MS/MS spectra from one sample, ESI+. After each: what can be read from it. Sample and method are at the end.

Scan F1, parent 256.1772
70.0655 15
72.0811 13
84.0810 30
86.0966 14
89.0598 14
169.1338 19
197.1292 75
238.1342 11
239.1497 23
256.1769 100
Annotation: Best ion formula, uncertain: C11H22N5O2+. Confidence 0.81. It comes off at 0.4 min.
Fragment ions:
- m/z 70.0655 C4H8N+
- m/z 72.0811 C4H10N+
- m/z 84.0810 C5H10N+
- m/z 86.0966 C5H12N+
- m/z 169.1338 C9H17N2O+ (loss of C2H5N3O)
- m/z 197.1292 C10H17N2O2+ (loss of CH5N3)
- m/z 256.1769 C11H22N5O2+ precursor

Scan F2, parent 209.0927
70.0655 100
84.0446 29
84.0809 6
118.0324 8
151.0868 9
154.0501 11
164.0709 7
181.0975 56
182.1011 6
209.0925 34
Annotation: Composition C10H13N2O3+; not identified further. Confidence 0.98. It comes off at 0.5 min.
Fragment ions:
- m/z 70.0655 C4H8N+
- m/z 84.0446 C4H6NO+
- m/z 84.0809 C5H10N+
- m/z 151.0868 C8H11N2O+ (loss of C2H2O2)
- m/z 154.0501 C7H8NO3+ (loss of C3H5N)
- m/z 164.0709 C9H10NO2+ (loss of CH3NO)
- m/z 181.0975 C9H13N2O2+ (loss of CO)
- m/z 209.0925 C10H13N2O3+ precursor

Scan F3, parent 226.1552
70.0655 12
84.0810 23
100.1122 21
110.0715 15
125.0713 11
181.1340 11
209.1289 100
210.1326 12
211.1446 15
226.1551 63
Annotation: C11H20N3O2+; most likely C11H19N3O2 as [M+H]+. No structure assigned. Confidence 0.76. It comes off at 0.3 min.
Fragment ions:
- m/z 70.0655 C4H8N+
- m/z 84.0810 C5H10N+
- m/z 100.1122 C6H14N+
- m/z 110.0715 C5H8N3+
- m/z 125.0713 C6H9N2O+
- m/z 181.1340 C10H17N2O+ (loss of CH3NO)
- m/z 209.1289 C11H17N2O2+ (loss of NH3)
- m/z 226.1551 C11H20N3O2+ precursor
Structure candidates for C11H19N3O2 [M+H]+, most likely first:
- NCCCCC1NC(=O)C2CCCN2C1=O: 33%
- other: 67%

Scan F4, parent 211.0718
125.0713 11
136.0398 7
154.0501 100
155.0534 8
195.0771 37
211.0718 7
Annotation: C9H11N2O4+; most likely C9H10N2O4 as [M+H]+. No structure assigned. Confidence 0.95. It comes off at 0.4 min.
Fragment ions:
- m/z 125.0713 C6H9N2O+ (loss of C3H2O3)
- m/z 136.0398 C7H6NO2+ (loss of C2H5NO2)
- m/z 154.0501 C7H8NO3+ (loss of C2H3NO)
- m/z 211.0718 C9H11N2O4+ precursor
Structure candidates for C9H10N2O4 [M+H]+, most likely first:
- 3-[(2-aminoacetyl)amino]-4-hydroxybenzoic acid, NCC(=O)Nc1cc(C(=O)O)ccc1O: 8%
- 5-[(2-aminoacetyl)amino]-2-hydroxybenzoic acid, NCC(=O)Nc1ccc(O)c(C(=O)O)c1: 3%
- other: 89%

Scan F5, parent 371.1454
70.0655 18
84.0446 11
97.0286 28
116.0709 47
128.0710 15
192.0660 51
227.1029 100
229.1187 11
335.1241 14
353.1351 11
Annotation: Composition C16H23N2O8+; not identified further. Likely class: Carboxylic acids and derivatives. Confidence 1.00. It comes off at 0.5 min.
Fragment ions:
- m/z 70.0655 C4H8N+
- m/z 84.0446 C4H6NO+
- m/z 97.0286 C5H5O2+
- m/z 116.0709 C5H10NO2+
- m/z 128.0710 C6H10NO2+
- m/z 192.0660 C10H10NO3+
- m/z 227.1029 C10H15N2O4+
- m/z 229.1187 C10H17N2O4+
- m/z 335.1241 C16H19N2O6+ (loss of 2 H2O)
- m/z 353.1351 C16H21N2O7+ (loss of H2O)

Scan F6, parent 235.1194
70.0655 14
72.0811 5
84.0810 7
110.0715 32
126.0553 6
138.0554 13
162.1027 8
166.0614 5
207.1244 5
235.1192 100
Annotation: Composition C11H15N4O2+; not identified further. Likely class: Carboxylic acids and derivatives. Confidence 1.00. It comes off at 0.3 min.
Fragment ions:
- m/z 70.0655 C4H8N+
- m/z 72.0811 C4H10N+
- m/z 84.0810 C5H10N+
- m/z 110.0715 C5H8N3+
- m/z 126.0553 C6H8NO2+
- m/z 138.0554 C7H8NO2+ (loss of C4H7N3)
- m/z 162.1027 C9H12N3+ (loss of C2H3NO2)
- m/z 166.0614 C7H8N3O2+ (loss of C4H7N)
- m/z 207.1244 C10H15N4O+ (loss of CO)
- m/z 235.1192 C11H15N4O2+ precursor

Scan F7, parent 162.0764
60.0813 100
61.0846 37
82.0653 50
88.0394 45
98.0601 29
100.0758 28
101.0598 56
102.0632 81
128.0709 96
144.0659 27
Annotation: Composition C6H12NO4+; not identified further. Confidence 1.00. It comes off at 0.2 min.
Fragment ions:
- m/z 60.0813 C3H10N+
- m/z 82.0653 C5H8N+ (loss of CH4O4)
- m/z 88.0394 C3H6NO2+ (loss of C3H6O2)
- m/z 98.0601 C5H8NO+ (loss of CH2O2 + H2O)
- m/z 100.0758 C5H10NO+ (loss of CH2O3)
- m/z 101.0598 C5H9O2+ (loss of CH3NO2)
- m/z 144.0659 C6H10NO3+ (loss of H2O)
Structure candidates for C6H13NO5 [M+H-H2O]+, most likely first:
- Glucosamine, NC1C(O)OC(CO)C(O)C1O: 11%
- 2-amino-6-(hydroxymethyl)oxane-3,4,5-triol, NC1OC(CO)C(O)C(O)C1O: 9%
- 3-amino-3-deoxy-glucopyranose, NC1C(O)C(O)OC(CO)C1O: 4%
- other: 76%

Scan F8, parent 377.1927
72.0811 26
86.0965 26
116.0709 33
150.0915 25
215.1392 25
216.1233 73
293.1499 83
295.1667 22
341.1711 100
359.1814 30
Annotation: C16H29N2O8+; most likely C16H28N2O8 as [M+H]+. No structure assigned. Likely class: Carboxylic acids and derivatives. Confidence 0.88. It comes off at 0.5 min.
Fragment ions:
- m/z 72.0811 C4H10N+
- m/z 86.0965 C5H12N+
- m/z 116.0709 C5H10NO2+
- m/z 150.0915 C9H12NO+
- m/z 215.1392 C10H19N2O3+
- m/z 216.1233 C10H18NO4+
- m/z 293.1499 C15H21N2O4+ (loss of CH8O4)
- m/z 295.1667 C15H23N2O4+ (loss of CH6O4)
- m/z 341.1711 C16H25N2O6+ (loss of 2 H2O)
- m/z 359.1814 C16H27N2O7+ (loss of H2O)
Structure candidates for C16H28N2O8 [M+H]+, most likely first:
- CC(C)C(NCC(=O)C(O)C(O)C(O)CO)C(=O)N1CCCC1C(=O)O (in silico): 9%
- CC(C)C(NCC1(O)OC(CO)C(O)C1O)C(=O)N1CCCC1C(=O)O (in silico): 5%
- other: 86%

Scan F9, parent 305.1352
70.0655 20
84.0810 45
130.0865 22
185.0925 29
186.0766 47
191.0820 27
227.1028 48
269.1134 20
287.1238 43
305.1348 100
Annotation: Best ion formula, uncertain: C12H21N2O7+. Confidence 0.76. It comes off at 0.3 min.
Fragment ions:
- m/z 70.0655 C4H8N+
- m/z 84.0810 C5H10N+
- m/z 130.0865 C6H12NO2+
- m/z 185.0925 C8H13N2O3+
- m/z 186.0766 C8H12NO4+
- m/z 191.0820 C10H11N2O2+
- m/z 227.1028 C10H15N2O4+ (loss of C2H6O3)
- m/z 269.1134 C12H17N2O5+ (loss of 2 H2O)
- m/z 287.1238 C12H19N2O6+ (loss of H2O)
- m/z 305.1348 C12H21N2O7+ precursor

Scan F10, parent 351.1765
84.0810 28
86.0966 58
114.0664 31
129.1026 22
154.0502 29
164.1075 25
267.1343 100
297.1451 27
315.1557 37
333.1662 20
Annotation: C14H27N2O8+; most likely C14H26N2O8 as [M+H]+. No structure assigned. Confidence 0.91. It comes off at 0.4 min.
Fragment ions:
- m/z 84.0810 C5H10N+
- m/z 86.0966 C5H12N+
- m/z 129.1026 C6H13N2O+
- m/z 154.0502 C7H8NO3+
- m/z 164.1075 C10H14NO+
- m/z 267.1343 C13H19N2O4+ (loss of CH8O4)
- m/z 297.1451 C14H21N2O5+ (loss of 3 H2O)
- m/z 315.1557 C14H23N2O6+ (loss of 2 H2O)
- m/z 333.1662 C14H25N2O7+ (loss of H2O)

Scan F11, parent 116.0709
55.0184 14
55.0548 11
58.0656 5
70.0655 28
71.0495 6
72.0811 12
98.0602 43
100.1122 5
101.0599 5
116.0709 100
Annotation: Composition C5H10NO2+; not identified further. Confidence 1.00. It comes off at 0.3 min.
Fragment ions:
- m/z 55.0184 C3H3O+ (loss of C2H7NO)
- m/z 55.0548 C4H7+ (loss of CH3NO2)
- m/z 58.0656 C3H8N+ (loss of C2H2O2)
- m/z 70.0655 C4H8N+ (loss of CH2O2)
- m/z 71.0495 C4H7O+ (loss of CH3NO)
- m/z 72.0811 C4H10N+ (loss of CO2)
- m/z 98.0602 C5H8NO+ (loss of H2O)
- m/z 116.0709 C5H10NO2+ precursor

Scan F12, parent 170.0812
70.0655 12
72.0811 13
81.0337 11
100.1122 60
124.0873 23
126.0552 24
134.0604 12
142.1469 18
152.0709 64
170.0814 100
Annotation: Composition C8H12NO3+; not identified further. Confidence 0.99. It comes off at 0.3 min.
Fragment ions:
- m/z 70.0655 C4H8N+
- m/z 72.0811 C4H10N+ (loss of C4H2O3)
- m/z 81.0337 C5H5O+ (loss of C3H7NO2)
- m/z 126.0552 C6H8NO2+ (loss of C2H4O)
- m/z 134.0604 C8H8NO+ (loss of 2 H2O)
- m/z 152.0709 C8H10NO2+ (loss of H2O)
- m/z 170.0814 C8H12NO3+ precursor

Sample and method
Source: Homo sapiens
Instrument: Q Exactive
Study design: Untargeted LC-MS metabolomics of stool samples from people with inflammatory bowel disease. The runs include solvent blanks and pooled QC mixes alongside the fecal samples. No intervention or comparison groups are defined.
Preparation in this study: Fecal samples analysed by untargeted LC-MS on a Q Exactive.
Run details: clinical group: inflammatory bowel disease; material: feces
Title: IBD Stool Samples Metabolomics
